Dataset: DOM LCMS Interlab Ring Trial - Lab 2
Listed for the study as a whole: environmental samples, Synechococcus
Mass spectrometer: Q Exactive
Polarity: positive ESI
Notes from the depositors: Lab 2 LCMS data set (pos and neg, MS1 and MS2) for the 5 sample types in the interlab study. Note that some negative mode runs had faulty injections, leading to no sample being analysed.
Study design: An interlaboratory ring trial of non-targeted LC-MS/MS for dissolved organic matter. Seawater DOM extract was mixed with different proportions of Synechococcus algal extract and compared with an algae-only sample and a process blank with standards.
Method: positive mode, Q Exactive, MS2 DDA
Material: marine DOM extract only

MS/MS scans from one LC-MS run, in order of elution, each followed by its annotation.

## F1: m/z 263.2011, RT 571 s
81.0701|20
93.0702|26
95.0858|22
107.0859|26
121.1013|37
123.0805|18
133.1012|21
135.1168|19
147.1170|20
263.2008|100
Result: Ion formula C17H27O2+; adduct and structure open. Estimated probability 1.00.
Annotated peaks: 81.0701 = C6H9+ | 93.0702 = C7H9+ | 95.0858 = C7H11+ | 107.0859 = C8H11+ | 121.1013 = C9H13+ | 133.1012 = C10H13+ | 135.1168 = C10H15+ | 147.1170 = C11H15+ | 263.2008 = precursor

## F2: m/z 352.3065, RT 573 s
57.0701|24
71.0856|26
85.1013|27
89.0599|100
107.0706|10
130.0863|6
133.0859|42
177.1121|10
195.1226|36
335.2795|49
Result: Ion C18H42NO5+, likely [M+NH4]+ of C18H38O5; structure open. Class: Organooxygen compounds. Estimated probability 0.97.
Chance of each structure for C18H38O5 [M+NH4]+: 0.37 2-[2-[2-(2-decoxyethoxy)ethoxy]ethoxy]ethanol, CCCCCCCCCCOCCOCCOCCOCCO | 0.05 2-[2-[2-[2-(8-methylnonoxy)ethoxy]ethoxy]ethoxy]ethanol, CC(C)CCCCCCCOCCOCCOCCOCCO | 0.58 not listed
Annotated peaks: 57.0701 = C4H9+ | 71.0856 = C5H11+ | 85.1013 = C6H13+ | 107.0706 = C4H11O3+ | 195.1226 = C8H19O5+ | 335.2795 = C18H39O5+ (NH3 lost)

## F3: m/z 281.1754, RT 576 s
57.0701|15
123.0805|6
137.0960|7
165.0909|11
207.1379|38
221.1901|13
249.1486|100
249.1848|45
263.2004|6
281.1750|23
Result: Ion formula C16H25O4+; adduct and structure open. Estimated probability 1.00.
Annotated peaks: 57.0701 = C4H9+ | 137.0960 = C9H13O+ | 165.0909 = C10H13O2+ | 207.1379 = C13H19O2+ (C3H6O2 lost) | 249.1486 = C15H21O3+ (CH4O lost) | 281.1750 = precursor

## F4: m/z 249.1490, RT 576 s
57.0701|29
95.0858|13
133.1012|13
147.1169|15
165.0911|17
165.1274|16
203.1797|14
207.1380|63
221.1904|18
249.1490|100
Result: Ion formula C15H21O3+; adduct and structure open. Estimated probability 1.00.
Annotated peaks: 57.0701 = C4H9+ | 95.0858 = C7H11+ | 133.1012 = C10H13+ | 147.1169 = C11H15+ | 165.0911 = C10H13O2+ (C5H8O lost) | 165.1274 = C11H17O+ (C4H4O2 lost) | 207.1380 = C13H19O2+ (C2H2O lost) | 249.1490 = precursor

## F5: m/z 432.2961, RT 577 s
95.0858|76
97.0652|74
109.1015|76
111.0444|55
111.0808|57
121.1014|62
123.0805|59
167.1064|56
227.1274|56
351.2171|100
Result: Ion C22H42NO7+, likely [M+NH4]+ of C22H38O7; structure open. Estimated probability 0.91.
Annotated peaks: 95.0858 = C7H11+ | 97.0652 = C6H9O+ | 109.1015 = C8H13+ | 111.0444 = C6H7O2+ | 111.0808 = C7H11O+ | 121.1014 = C9H13+ | 167.1064 = C10H15O2+ | 227.1274 = C12H19O4+ | 351.2171 = C20H31O5+ (C2H11NO2 lost)

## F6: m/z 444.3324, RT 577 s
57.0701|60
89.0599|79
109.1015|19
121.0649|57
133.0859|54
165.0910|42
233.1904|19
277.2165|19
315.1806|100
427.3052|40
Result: Ion formula C24H46NO6+; adduct and structure open. Estimated probability 1.00.
Annotated peaks: 57.0701 = C4H9+ | 109.1015 = C8H13+ | 121.0649 = C8H9O+ | 165.0910 = C10H13O2+ | 233.1904 = C16H25O+ | 315.1806 = C16H27O6+ | 427.3052 = C24H43O6+ (NH3 lost)

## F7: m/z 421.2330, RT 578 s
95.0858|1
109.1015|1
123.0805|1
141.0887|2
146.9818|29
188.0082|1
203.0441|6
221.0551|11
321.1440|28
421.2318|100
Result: Ion C18H39NaO7P+, likely [M+Na]+ of C18H39O7P; structure open. Class: Organic phosphoric acids and derivatives. Estimated probability 0.99.
Chance of each structure for C18H39O7P [M+Na]+: 0.17 Tri(butoxyethyl)phosphate, CCCCOCCOP(=O)(OCCOCCCC)OCCOCCCC | 0.83 not listed
Annotated peaks: 95.0858 = C7H11+ | 109.1015 = C8H13+ | 141.0887 = C6H14NaO2+ | 146.9818 = C2H5NaO4P+ | 203.0441 = C6H13NaO4P+ | 221.0551 = C6H15NaO5P+ | 321.1440 = C12H27NaO6P+ | 421.2318 = precursor

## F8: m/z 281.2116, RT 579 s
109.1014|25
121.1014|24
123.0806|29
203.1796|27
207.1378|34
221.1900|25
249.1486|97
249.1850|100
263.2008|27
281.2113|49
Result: Ion formula C17H29O3+; adduct and structure open. Estimated probability 1.00.
Annotated peaks: 109.1014 = C8H13+ | 121.1014 = C9H13+ | 203.1796 = C15H23+ (C2H6O3 lost) | 207.1378 = C13H19O2+ (C4H10O lost) | 221.1900 = C15H25O+ (C2H4O2 lost) | 249.1850 = C16H25O2+ (CH4O lost) | 263.2008 = C17H27O2+ (H2O lost) | 281.2113 = precursor

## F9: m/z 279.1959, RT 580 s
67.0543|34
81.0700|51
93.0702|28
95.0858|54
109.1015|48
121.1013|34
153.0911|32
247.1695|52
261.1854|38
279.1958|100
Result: Ion formula C17H27O3+; adduct and structure open. Estimated probability 1.00.
Annotated peaks: 67.0543 = C5H7+ | 81.0700 = C6H9+ | 93.0702 = C7H9+ | 95.0858 = C7H11+ | 109.1015 = C8H13+ | 121.1013 = C9H13+ | 153.0911 = C9H13O2+ | 247.1695 = C16H23O2+ (CH4O lost) | 261.1854 = C17H25O2+ (H2O lost) | 279.1958 = precursor

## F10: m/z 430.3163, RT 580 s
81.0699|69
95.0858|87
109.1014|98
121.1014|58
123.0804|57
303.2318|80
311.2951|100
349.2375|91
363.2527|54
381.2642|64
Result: Ion C23H44NO6+, likely [M+NH4]+ of C23H40O6; structure open. Estimated probability 0.95.
Annotated peaks: 81.0699 = C6H9+ | 95.0858 = C7H11+ | 109.1014 = C8H13+ | 121.1014 = C9H13+ | 303.2318 = C20H31O2+ | 311.2951 = C20H39O2+ | 349.2375 = C21H33O4+ (C2H11NO2 lost) | 363.2527 = C22H35O4+ (CH9NO2 lost) | 381.2642 = C22H37O5+ (CH7NO lost)

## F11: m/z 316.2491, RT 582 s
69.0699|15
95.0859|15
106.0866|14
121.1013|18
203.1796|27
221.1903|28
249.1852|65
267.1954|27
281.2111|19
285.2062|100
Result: Ion formula C17H34NO4+; adduct and structure open. Estimated probability 1.00.
Annotated peaks: 69.0699 = C5H9+ | 95.0859 = C7H11+ | 121.1013 = C9H13+ | 203.1796 = C15H23+ | 221.1903 = C15H25O+ (C2H9NO3 lost) | 249.1852 = C16H25O2+ (CH9NO2 lost) | 267.1954 = C16H27O3+ (CH7NO lost) | 281.2111 = C17H29O3+ (H2O + NH3 lost) | 285.2062 = C16H29O4+ (CH5N lost)

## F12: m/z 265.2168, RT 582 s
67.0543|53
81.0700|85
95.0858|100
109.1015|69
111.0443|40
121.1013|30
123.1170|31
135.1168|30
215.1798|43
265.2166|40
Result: Ion formula C17H29O2+; adduct and structure open. Estimated probability 1.00.
Annotated peaks: 67.0543 = C5H7+ | 81.0700 = C6H9+ | 95.0858 = C7H11+ | 109.1015 = C8H13+ | 111.0443 = C6H7O2+ | 121.1013 = C9H13+ | 123.1170 = C9H15+ | 135.1168 = C10H15+ | 215.1798 = C16H23+ (CH6O2 lost) | 265.2166 = precursor

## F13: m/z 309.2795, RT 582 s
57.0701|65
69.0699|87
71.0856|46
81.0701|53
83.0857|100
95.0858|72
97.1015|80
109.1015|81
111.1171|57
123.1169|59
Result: Ion formula C20H37O2+; adduct and structure open. Class: Fatty Acyls. Estimated probability 1.00.
Annotated peaks: 57.0701 = C4H9+ | 69.0699 = C5H9+ | 71.0856 = C5H11+ | 81.0701 = C6H9+ | 83.0857 = C6H11+ | 95.0858 = C7H11+ | 97.1015 = C7H13+ | 109.1015 = C8H13+ | 111.1171 = C8H15+ | 123.1169 = C9H15+

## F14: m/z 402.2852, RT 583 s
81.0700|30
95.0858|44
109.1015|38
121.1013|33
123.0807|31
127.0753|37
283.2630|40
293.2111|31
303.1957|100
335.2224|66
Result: Ion C21H40NO6+, likely [M+NH4]+ of C21H36O6; structure open. Estimated probability 0.96.
Annotated peaks: 81.0700 = C6H9+ | 95.0858 = C7H11+ | 109.1015 = C8H13+ | 121.1013 = C9H13+ | 127.0753 = C7H11O2+ | 283.2630 = C18H35O2+ | 293.2111 = C18H29O3+ | 303.1957 = C19H27O3+ (C2H13NO3 lost) | 335.2224 = C20H31O4+ (CH9NO2 lost)

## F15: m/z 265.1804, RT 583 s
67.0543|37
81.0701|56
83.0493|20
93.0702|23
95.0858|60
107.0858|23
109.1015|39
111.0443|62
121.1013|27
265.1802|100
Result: Ion formula C16H25O3+; adduct and structure open. Estimated probability 0.99.
Annotated peaks: 67.0543 = C5H7+ | 81.0701 = C6H9+ | 83.0493 = C5H7O+ | 93.0702 = C7H9+ | 95.0858 = C7H11+ | 107.0858 = C8H11+ | 109.1015 = C8H13+ | 111.0443 = C6H7O2+ | 121.1013 = C9H13+ | 265.1802 = precursor

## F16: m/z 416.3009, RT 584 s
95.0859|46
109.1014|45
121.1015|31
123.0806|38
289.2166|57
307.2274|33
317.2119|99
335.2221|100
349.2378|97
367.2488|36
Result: Ion C22H42NO6+, likely [M+NH4]+ of C22H38O6; structure open. Estimated probability 0.95.
Annotated peaks: 95.0859 = C7H11+ | 109.1014 = C8H13+ | 121.1015 = C9H13+ | 289.2166 = C19H29O2+ | 307.2274 = C19H31O3+ | 317.2119 = C20H29O3+ (C2H13NO3 lost) | 335.2221 = C20H31O4+ (C2H11NO2 lost) | 349.2378 = C21H33O4+ (CH9NO2 lost) | 367.2488 = C21H35O5+ (CH7NO lost)

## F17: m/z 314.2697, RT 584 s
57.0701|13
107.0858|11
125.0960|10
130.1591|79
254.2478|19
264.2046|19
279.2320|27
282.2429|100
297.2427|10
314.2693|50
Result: Ion formula C18H36NO3+; adduct and structure open. Class: Fatty Acyls. Estimated probability 1.00.
Annotated peaks: 57.0701 = C4H9+ | 107.0858 = C8H11+ | 125.0960 = C8H13O+ | 130.1591 = C8H20N+ | 254.2478 = C16H32NO+ (C2H4O2 lost) | 279.2320 = C18H31O2+ (H2O + NH3 lost) | 282.2429 = C17H32NO2+ (CH4O lost) | 297.2427 = C18H33O3+ (NH3 lost) | 314.2693 = precursor

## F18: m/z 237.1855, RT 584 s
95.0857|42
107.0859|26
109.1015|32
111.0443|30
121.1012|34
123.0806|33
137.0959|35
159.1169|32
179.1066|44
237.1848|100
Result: Ion formula C15H25O2+; adduct and structure open. Estimated probability 1.00.
Annotated peaks: 95.0857 = C7H11+ | 107.0859 = C8H11+ | 109.1015 = C8H13+ | 111.0443 = C6H7O2+ | 121.1012 = C9H13+ | 137.0959 = C9H13O+ | 159.1169 = C12H15+ (C3H10O2 lost) | 179.1066 = C11H15O2+ (C4H10 lost) | 237.1848 = precursor

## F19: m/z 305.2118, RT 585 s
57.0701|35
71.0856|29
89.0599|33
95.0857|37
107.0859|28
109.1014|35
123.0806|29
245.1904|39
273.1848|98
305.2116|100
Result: Ion formula C19H29O3+; adduct and structure open. Estimated probability 1.00.
Annotated peaks: 57.0701 = C4H9+ | 71.0856 = C5H11+ | 95.0857 = C7H11+ | 107.0859 = C8H11+ | 109.1014 = C8H13+ | 245.1904 = C17H25O+ (C2H4O2 lost) | 273.1848 = C18H25O2+ (CH4O lost) | 305.2116 = precursor

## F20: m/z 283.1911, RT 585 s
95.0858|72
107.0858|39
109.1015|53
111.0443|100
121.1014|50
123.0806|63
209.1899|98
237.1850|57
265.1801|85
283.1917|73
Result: Ion formula C16H27O4+; adduct and structure open. Estimated probability 1.00.
Annotated peaks: 95.0858 = C7H11+ | 107.0858 = C8H11+ | 109.1015 = C8H13+ | 111.0443 = C6H7O2+ | 121.1014 = C9H13+ | 209.1899 = C14H25O+ (C2H2O3 lost) | 237.1850 = C15H25O2+ (CH2O2 lost) | 265.1801 = C16H25O3+ (H2O lost) | 283.1917 = precursor

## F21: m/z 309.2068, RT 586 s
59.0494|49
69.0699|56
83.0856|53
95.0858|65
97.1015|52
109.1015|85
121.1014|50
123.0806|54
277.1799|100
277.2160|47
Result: Ion formula C18H29O4+; adduct and structure open. Estimated probability 0.99.
Annotated peaks: 59.0494 = C3H7O+ | 69.0699 = C5H9+ | 83.0856 = C6H11+ | 95.0858 = C7H11+ | 97.1015 = C7H13+ | 109.1015 = C8H13+ | 121.1014 = C9H13+ | 277.1799 = C17H25O3+ (CH4O lost)

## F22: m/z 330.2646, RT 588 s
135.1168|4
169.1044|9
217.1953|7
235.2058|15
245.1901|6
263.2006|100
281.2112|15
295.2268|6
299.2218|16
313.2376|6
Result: Ion formula C18H36NO4+; adduct and structure open. Estimated probability 1.00.
Annotated peaks: 135.1168 = C10H15+ | 217.1953 = C16H25+ | 235.2058 = C16H27O+ (C2H9NO3 lost) | 245.1901 = C17H25O+ (CH11NO3 lost) | 263.2006 = C17H27O2+ (CH9NO2 lost) | 281.2112 = C17H29O3+ (CH7NO lost) | 295.2268 = C18H31O3+ (H2O + NH3 lost) | 299.2218 = C17H31O4+ (CH5N lost) | 313.2376 = C18H33O4+ (NH3 lost)

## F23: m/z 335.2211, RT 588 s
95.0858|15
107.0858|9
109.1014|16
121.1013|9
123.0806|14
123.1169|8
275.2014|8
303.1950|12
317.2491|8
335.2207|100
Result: Ion formula C20H31O4+; adduct and structure open. Estimated probability 0.98.
Annotated peaks: 95.0858 = C7H11+ | 107.0858 = C8H11+ | 109.1014 = C8H13+ | 121.1013 = C9H13+ | 123.1169 = C9H15+ | 275.2014 = C18H27O2+ (C2H4O2 lost) | 303.1950 = C19H27O3+ (CH4O lost) | 335.2207 = precursor

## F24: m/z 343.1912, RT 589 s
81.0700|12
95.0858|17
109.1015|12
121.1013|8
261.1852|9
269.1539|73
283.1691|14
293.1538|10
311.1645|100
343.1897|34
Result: Ion formula C21H27O4+; adduct and structure open. Estimated probability 0.99.
Annotated peaks: 81.0700 = C6H9+ | 95.0858 = C7H11+ | 109.1015 = C8H13+ | 121.1013 = C9H13+ | 261.1852 = C17H25O2+ (C4H2O2 lost) | 269.1539 = C18H21O2+ (C3H6O2 lost) | 283.1691 = C19H23O2+ (C2H4O2 lost) | 293.1538 = C20H21O2+ (CH6O2 lost) | 311.1645 = C20H23O3+ (CH4O lost) | 343.1897 = precursor

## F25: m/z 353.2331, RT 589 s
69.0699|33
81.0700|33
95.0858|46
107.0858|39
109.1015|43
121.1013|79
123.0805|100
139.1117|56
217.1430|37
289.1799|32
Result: Ion formula C20H33O5+; adduct and structure open. Estimated probability 1.00.
Annotated peaks: 69.0699 = C5H9+ | 81.0700 = C6H9+ | 95.0858 = C7H11+ | 107.0858 = C8H11+ | 109.1015 = C8H13+ | 121.1013 = C9H13+ | 139.1117 = C9H15O+ | 217.1430 = C11H21O4+ | 289.1799 = C18H25O3+ (C2H8O2 lost)

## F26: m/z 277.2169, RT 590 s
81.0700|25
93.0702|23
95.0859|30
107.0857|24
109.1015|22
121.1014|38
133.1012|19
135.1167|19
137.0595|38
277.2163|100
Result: Ion formula C18H29O2+; adduct and structure open. May be an in-source fragment. Estimated probability 1.00.
Annotated peaks: 81.0700 = C6H9+ | 93.0702 = C7H9+ | 95.0859 = C7H11+ | 107.0857 = C8H11+ | 109.1015 = C8H13+ | 121.1014 = C9H13+ | 133.1012 = C10H13+ | 135.1167 = C10H15+ | 137.0595 = C8H9O2+ | 277.2163 = precursor

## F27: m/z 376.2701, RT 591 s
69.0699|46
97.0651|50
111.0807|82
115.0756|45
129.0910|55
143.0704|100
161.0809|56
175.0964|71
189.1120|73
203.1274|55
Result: Ion C19H38NO6+, likely [M+NH4]+ of C19H34O6; structure open. Class: Fatty Acyls. Estimated probability 0.96.
Annotated peaks: 69.0699 = C5H9+ | 97.0651 = C6H9O+ | 111.0807 = C7H11O+ | 115.0756 = C6H11O2+ | 129.0910 = C7H13O2+ | 143.0704 = C7H11O3+ | 161.0809 = C7H13O4+ | 175.0964 = C8H15O4+ | 189.1120 = C9H17O4+ | 203.1274 = C10H19O4+

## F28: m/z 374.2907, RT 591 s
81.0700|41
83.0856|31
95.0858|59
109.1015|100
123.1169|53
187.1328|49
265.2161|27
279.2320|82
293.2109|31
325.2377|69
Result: Ion C20H40NO5+, likely [M+NH4]+ of C20H36O5; structure open. Estimated probability 0.98.
Annotated peaks: 81.0700 = C6H9+ | 83.0856 = C6H11+ | 95.0858 = C7H11+ | 109.1015 = C8H13+ | 123.1169 = C9H15+ | 187.1328 = C10H19O3+ | 265.2161 = C17H29O2+ | 279.2320 = C18H31O2+ (C2H9NO3 lost) | 293.2109 = C18H29O3+ (C2H11NO2 lost) | 325.2377 = C19H33O4+ (CH7NO lost)

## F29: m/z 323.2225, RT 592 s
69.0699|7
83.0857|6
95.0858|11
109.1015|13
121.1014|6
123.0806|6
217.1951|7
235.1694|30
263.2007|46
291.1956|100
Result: Ion C19H31O4+, likely [M+H]+ of C19H30O4; structure open. Estimated probability 0.87.
Annotated peaks: 69.0699 = C5H9+ | 83.0857 = C6H11+ | 95.0858 = C7H11+ | 109.1015 = C8H13+ | 121.1014 = C9H13+ | 217.1951 = C16H25+ | 235.1694 = C15H23O2+ (C4H8O2 lost) | 263.2007 = C17H27O2+ (C2H4O2 lost) | 291.1956 = C18H27O3+ (CH4O lost)

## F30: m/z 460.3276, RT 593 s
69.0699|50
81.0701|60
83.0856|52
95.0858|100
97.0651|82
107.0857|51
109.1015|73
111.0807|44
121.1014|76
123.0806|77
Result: Ion C24H46NO7+, likely [M+NH4]+ of C24H42O7; structure open. Estimated probability 0.92.
Annotated peaks: 69.0699 = C5H9+ | 81.0701 = C6H9+ | 83.0856 = C6H11+ | 95.0858 = C7H11+ | 97.0651 = C6H9O+ | 107.0857 = C8H11+ | 109.1015 = C8H13+ | 111.0807 = C7H11O+ | 121.1014 = C9H13+

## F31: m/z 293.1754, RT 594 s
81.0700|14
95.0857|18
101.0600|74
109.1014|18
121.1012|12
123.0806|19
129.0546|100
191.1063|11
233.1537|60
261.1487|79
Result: Ion formula C17H25O4+; adduct and structure open. May be an in-source fragment. Estimated probability 1.00.
Annotated peaks: 81.0700 = C6H9+ | 95.0857 = C7H11+ | 101.0600 = C5H9O2+ | 109.1014 = C8H13+ | 121.1012 = C9H13+ | 129.0546 = C6H9O3+ | 191.1063 = C12H15O2+ | 233.1537 = C15H21O2+ (C2H4O2 lost) | 261.1487 = C16H21O3+ (CH4O lost)

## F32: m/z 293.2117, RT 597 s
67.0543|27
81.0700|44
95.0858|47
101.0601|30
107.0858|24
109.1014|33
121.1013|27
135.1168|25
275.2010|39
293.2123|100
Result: Ion formula C18H29O3+; adduct and structure open. Class: Fatty Acyls. Estimated probability 1.00.
Annotated peaks: 67.0543 = C5H7+ | 81.0700 = C6H9+ | 95.0858 = C7H11+ | 101.0601 = C5H9O2+ | 107.0858 = C8H11+ | 109.1014 = C8H13+ | 121.1013 = C9H13+ | 135.1168 = C10H15+ | 275.2010 = C18H27O2+ (H2O lost) | 293.2123 = precursor

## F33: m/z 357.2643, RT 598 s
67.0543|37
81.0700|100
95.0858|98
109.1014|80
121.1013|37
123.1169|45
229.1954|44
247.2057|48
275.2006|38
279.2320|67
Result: Ion C20H37O5+, likely [M+H]+ of C20H36O5; structure open. Estimated probability 0.94.
Annotated peaks: 67.0543 = C5H7+ | 81.0700 = C6H9+ | 95.0858 = C7H11+ | 109.1014 = C8H13+ | 121.1013 = C9H13+ | 123.1169 = C9H15+ | 229.1954 = C17H25+ | 247.2057 = C17H27O+ | 275.2006 = C18H27O2+ (C2H10O3 lost) | 279.2320 = C18H31O2+ (C2H6O3 lost)

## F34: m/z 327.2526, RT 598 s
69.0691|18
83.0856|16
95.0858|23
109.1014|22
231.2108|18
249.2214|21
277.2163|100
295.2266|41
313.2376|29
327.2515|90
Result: Ion formula C19H35O4+; adduct and structure open. Estimated probability 1.00.
Annotated peaks: 69.0691 = C5H9+ | 83.0856 = C6H11+ | 95.0858 = C7H11+ | 109.1014 = C8H13+ | 231.2108 = C17H27+ (C2H8O4 lost) | 249.2214 = C17H29O+ (C2H6O3 lost) | 277.2163 = C18H29O2+ (CH6O2 lost) | 295.2266 = C18H31O3+ (CH4O lost) | 313.2376 = C18H33O4+ (CH2 lost) | 327.2515 = precursor

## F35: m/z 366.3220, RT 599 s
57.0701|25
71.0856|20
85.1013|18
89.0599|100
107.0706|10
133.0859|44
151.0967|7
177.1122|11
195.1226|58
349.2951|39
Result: Ion C19H44NO5+, likely [M+NH4]+ of C19H40O5; structure open. Class: Organooxygen compounds. Estimated probability 0.98.
Chance of each structure for C19H40O5 [M+NH4]+: 0.50 2-[2-[2-(2-undecoxyethoxy)ethoxy]ethoxy]ethanol, CCCCCCCCCCCOCCOCCOCCOCCO | 0.04 2-[2-[2-[2-(9-methyldecoxy)ethoxy]ethoxy]ethoxy]ethanol, CC(C)CCCCCCCCOCCOCCOCCOCCO | 0.46 not listed
Annotated peaks: 57.0701 = C4H9+ | 71.0856 = C5H11+ | 85.1013 = C6H13+ | 107.0706 = C4H11O3+ | 151.0967 = C6H15O4+ | 195.1226 = C8H19O5+ | 349.2951 = C19H41O5+ (NH3 lost)

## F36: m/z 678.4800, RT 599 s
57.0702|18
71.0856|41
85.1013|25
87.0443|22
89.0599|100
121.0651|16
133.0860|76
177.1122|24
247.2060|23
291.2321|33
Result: Ion formula C35H68NO11+; adduct and structure open. Estimated probability 0.99.
Annotated peaks: 57.0702 = C4H9+ | 71.0856 = C5H11+ | 85.1013 = C6H13+ | 87.0443 = C4H7O2+ | 89.0599 = C4H9O2+ | 121.0651 = C8H9O+ | 133.0860 = C6H13O3+ | 177.1122 = C8H17O4+ | 247.2060 = C17H27O+ | 291.2321 = C19H31O2+

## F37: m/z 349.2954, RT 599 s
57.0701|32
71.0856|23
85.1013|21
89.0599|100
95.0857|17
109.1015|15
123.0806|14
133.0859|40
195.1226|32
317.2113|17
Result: Ion C19H41O5+, likely [M+H]+ of C19H40O5; structure open. Class: Organooxygen compounds. Estimated probability 0.98.
Chance of each structure for C19H40O5 [M+H]+: 0.43 2-[2-[2-(2-undecoxyethoxy)ethoxy]ethoxy]ethanol, CCCCCCCCCCCOCCOCCOCCOCCO | 0.57 not listed
Annotated peaks: 57.0701 = C4H9+ | 71.0856 = C5H11+ | 85.1013 = C6H13+ | 95.0857 = C7H11+ | 109.1015 = C8H13+ | 195.1226 = C8H19O5+

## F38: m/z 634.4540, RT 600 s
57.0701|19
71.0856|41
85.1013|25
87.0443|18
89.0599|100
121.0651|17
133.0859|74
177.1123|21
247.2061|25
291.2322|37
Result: Ion formula C33H64NO10+; adduct and structure open. Estimated probability 1.00.
Annotated peaks: 57.0701 = C4H9+ | 71.0856 = C5H11+ | 85.1013 = C6H13+ | 87.0443 = C4H7O2+ | 89.0599 = C4H9O2+ | 121.0651 = C8H9O+ | 133.0859 = C6H13O3+ | 177.1123 = C8H17O4+ | 247.2061 = C17H27O+ | 291.2322 = C19H31O2+
